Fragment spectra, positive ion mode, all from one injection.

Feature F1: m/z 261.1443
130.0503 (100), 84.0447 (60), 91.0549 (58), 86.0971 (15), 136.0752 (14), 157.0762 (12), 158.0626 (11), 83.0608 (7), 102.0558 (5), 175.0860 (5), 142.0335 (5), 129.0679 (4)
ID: Likely formula C11H20N2O5 ([M+H]+, ion C11H21N2O5+). Likely class: Carboxylic acids and derivatives. Elutes at 0.9 min.
Fragment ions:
  m/z 83.0608 C4H7N2+
  m/z 84.0447 C4H6NO+
  m/z 86.0971 C5H12N+
  m/z 91.0549 C7H7+
  m/z 102.0558 C4H8NO2+
  m/z 130.0503 C5H8NO3+
  m/z 136.0752 C8H10NO+
  m/z 157.0762 C10H9N2+

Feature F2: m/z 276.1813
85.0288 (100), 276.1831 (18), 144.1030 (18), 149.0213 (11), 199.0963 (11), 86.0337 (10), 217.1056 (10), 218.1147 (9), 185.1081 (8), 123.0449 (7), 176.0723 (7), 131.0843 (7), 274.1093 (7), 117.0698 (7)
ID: acylcarnitine; CAR 6:0;O; C13H25NO5; [M+H]+. Elutes at 0.9 min.
Fragment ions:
  m/z 85.0288 C4H5O2+
  m/z 117.0698 C9H9+
  m/z 123.0449 C7H7O2+
  m/z 144.1030 C7H14NO2+
  m/z 199.0963 C10H15O4+
  m/z 276.1831 C13H26NO5+ (precursor)

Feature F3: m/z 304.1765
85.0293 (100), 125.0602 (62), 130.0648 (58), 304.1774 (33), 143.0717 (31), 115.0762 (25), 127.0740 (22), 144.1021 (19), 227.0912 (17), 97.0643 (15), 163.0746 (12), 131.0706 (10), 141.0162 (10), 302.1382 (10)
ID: Level 3: CAR 7:1;O2 | C14H25NO6 | [M+H]+. The places of the oxygens and of any double bond are not determined. Elutes at 1.1 min.
Fragment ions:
  m/z 85.0293 C4H5O2+
  m/z 97.0643 C6H9O+
  m/z 115.0762 C6H11O2+
  m/z 125.0602 C7H9O2+
  m/z 130.0648 C9H8N+
  m/z 144.1021 C7H14NO2+
  m/z 227.0912 C11H15O5+
  m/z 304.1774 C14H26NO6+ (precursor)

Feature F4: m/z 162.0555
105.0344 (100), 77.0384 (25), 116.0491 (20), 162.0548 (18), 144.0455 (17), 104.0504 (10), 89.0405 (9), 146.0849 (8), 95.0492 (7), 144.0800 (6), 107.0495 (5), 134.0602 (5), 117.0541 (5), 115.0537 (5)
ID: Ion formula C9H8NO2+; adduct and structure open. May be an in-source fragment. Elutes at 1.3 min.
Fragment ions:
  m/z 77.0384 C6H5+
  m/z 95.0492 C6H7O+
  m/z 104.0504 C7H6N+
  m/z 105.0344 C7H5O+
  m/z 107.0495 C7H7O+
  m/z 116.0491 C8H6N+
  m/z 134.0602 C8H8NO+
  m/z 144.0455 C9H6NO+
  m/z 162.0548 C9H8NO2+ (precursor)

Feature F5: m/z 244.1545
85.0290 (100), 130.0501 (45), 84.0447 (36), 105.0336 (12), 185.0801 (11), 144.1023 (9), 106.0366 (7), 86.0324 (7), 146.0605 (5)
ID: acylcarnitine; CAR 5:1; C12H21NO4; [M+H]+. Double-bond position and branching are not determined. Elutes at 1.4 min.
Fragment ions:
  m/z 84.0447 C4H6NO+
  m/z 85.0290 C4H5O2+
  m/z 105.0336 C7H5O+
  m/z 130.0501 C5H8NO3+
  m/z 144.1023 C7H14NO2+
  m/z 146.0605 C9H8NO+

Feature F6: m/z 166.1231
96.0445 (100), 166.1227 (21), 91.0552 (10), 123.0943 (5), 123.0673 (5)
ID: Ion formula C10H16NO+; adduct and structure open. Elutes at 1.7 min.
Fragment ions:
  m/z 91.0552 C7H7+
  m/z 96.0445 C5H6NO+
  m/z 166.1227 C10H16NO+ (precursor)

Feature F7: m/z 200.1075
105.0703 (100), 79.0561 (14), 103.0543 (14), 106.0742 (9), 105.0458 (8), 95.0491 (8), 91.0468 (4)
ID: Ion formula C13H14NO+; adduct and structure open. Elutes at 2.3 min.
Fragment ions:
  m/z 95.0491 C6H7O+
  m/z 103.0543 C8H7+
  m/z 105.0703 C8H9+

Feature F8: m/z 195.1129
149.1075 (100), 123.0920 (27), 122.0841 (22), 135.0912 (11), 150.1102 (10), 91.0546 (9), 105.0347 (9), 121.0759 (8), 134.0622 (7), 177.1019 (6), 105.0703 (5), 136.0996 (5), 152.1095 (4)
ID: Likely formula C10H14N2O2 ([M+H]+, ion C10H15N2O2+). Likely class: Diazines. Elutes at 2.7 min.
Fragment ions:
  m/z 91.0546 C7H7+
  m/z 105.0347 C7H5O+
  m/z 105.0703 C8H9+
  m/z 121.0759 C7H9N2+
  m/z 122.0841 C7H10N2+•
  m/z 123.0920 C7H11N2+
  m/z 135.0912 C8H11N2+
  m/z 149.1075 C9H13N2+
  m/z 177.1019 C10H13N2O+
Structure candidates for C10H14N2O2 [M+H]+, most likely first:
  4-(5,6-dimethylpyrazin-2-yl)butanoic acid, Cc1ncc(CCCC(=O)O)nc1C: 0.10
  Cc1cnc(C)c(CCCC(=O)O)n1 (in silico): 0.07
  Cc1cnc(CCCC(=O)O)c(C)n1 (in silico): 0.04
  none of these: 0.79

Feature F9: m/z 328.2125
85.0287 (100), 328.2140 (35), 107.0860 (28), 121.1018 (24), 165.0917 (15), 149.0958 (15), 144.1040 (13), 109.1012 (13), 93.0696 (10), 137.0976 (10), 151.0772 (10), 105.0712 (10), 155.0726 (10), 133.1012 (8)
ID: Ion formula C17H30NO5+; adduct and structure open. Likely class: Fatty Acyls. Elutes at 2.9 min.
Fragment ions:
  m/z 85.0287 C4H5O2+
  m/z 93.0696 C7H9+
  m/z 107.0860 C8H11+
  m/z 109.1012 C8H13+
  m/z 121.1018 C9H13+
  m/z 133.1012 C10H13+
  m/z 149.0958 C10H13O+
  m/z 165.0917 C10H13O2+
  m/z 328.2140 C17H30NO5+ (precursor)

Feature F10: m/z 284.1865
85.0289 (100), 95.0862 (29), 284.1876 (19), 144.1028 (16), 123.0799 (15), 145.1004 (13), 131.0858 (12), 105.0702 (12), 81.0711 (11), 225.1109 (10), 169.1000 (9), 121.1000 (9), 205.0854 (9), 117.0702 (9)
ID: Ion formula C15H26NO4+; adduct and structure open. Elutes at 3.0 min.
Fragment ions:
  m/z 85.0289 C4H5O2+
  m/z 95.0862 C7H11+
  m/z 105.0702 C8H9+
  m/z 117.0702 C9H9+
  m/z 123.0799 C8H11O+
  m/z 131.0858 C10H11+
  m/z 144.1028 C7H14NO2+
  m/z 284.1876 C15H26NO4+ (precursor)

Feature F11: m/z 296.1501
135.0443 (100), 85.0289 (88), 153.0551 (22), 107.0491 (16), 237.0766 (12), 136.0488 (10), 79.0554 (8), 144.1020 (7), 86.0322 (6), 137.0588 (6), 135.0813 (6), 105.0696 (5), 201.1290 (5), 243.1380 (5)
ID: Ion formula C15H22NO5+; adduct and structure open. Elutes at 3.1 min.
Fragment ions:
  m/z 79.0554 C6H7+
  m/z 85.0289 C4H5O2+
  m/z 105.0696 C8H9+
  m/z 107.0491 C7H7O+
  m/z 135.0443 C8H7O2+
  m/z 135.0813 C9H11O+
  m/z 144.1020 C7H14NO2+
  m/z 153.0551 C8H9O3+
  m/z 237.0766 C12H13O5+

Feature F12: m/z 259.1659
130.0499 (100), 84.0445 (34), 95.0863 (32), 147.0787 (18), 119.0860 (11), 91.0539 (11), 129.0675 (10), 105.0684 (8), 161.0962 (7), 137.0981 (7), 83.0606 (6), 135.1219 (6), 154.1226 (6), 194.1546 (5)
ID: Likely formula C12H22N2O4 ([M+H]+, ion C12H23N2O4+). Likely class: Carboxylic acids and derivatives. Elutes at 3.2 min.
Fragment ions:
  m/z 83.0606 C4H7N2+
  m/z 84.0445 C4H6NO+
  m/z 91.0539 C7H7+
  m/z 95.0863 C7H11+
  m/z 119.0860 C9H11+
  m/z 130.0499 C5H8NO3+
  m/z 154.1226 C9H16NO+
  m/z 161.0962 C11H13O+
Structure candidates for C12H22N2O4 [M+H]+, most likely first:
  Gln-C7:0, CCCCCCC(=O)NC(CCC(N)=O)C(=O)O: 0.19
  4-methylhexanoylglutamine, CCC(C)CCC(=O)NC(CCC(N)=O)C(=O)O: 0.10
  CC(C)CCCC(=O)NC(CCC(N)=O)C(=O)O (in silico): 0.06
  none of these: 0.65

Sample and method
Source: Homo sapiens
Instrument: maXis
Study design: Human urine from 10 individuals was aliquoted in biological triplicates and stored under five different conditions. The study compares how storage method affects the urine metabolome.
Material: urine
Treatment: storage in fridge for 24 hours
Project: Urine Storage Study 5.16.22
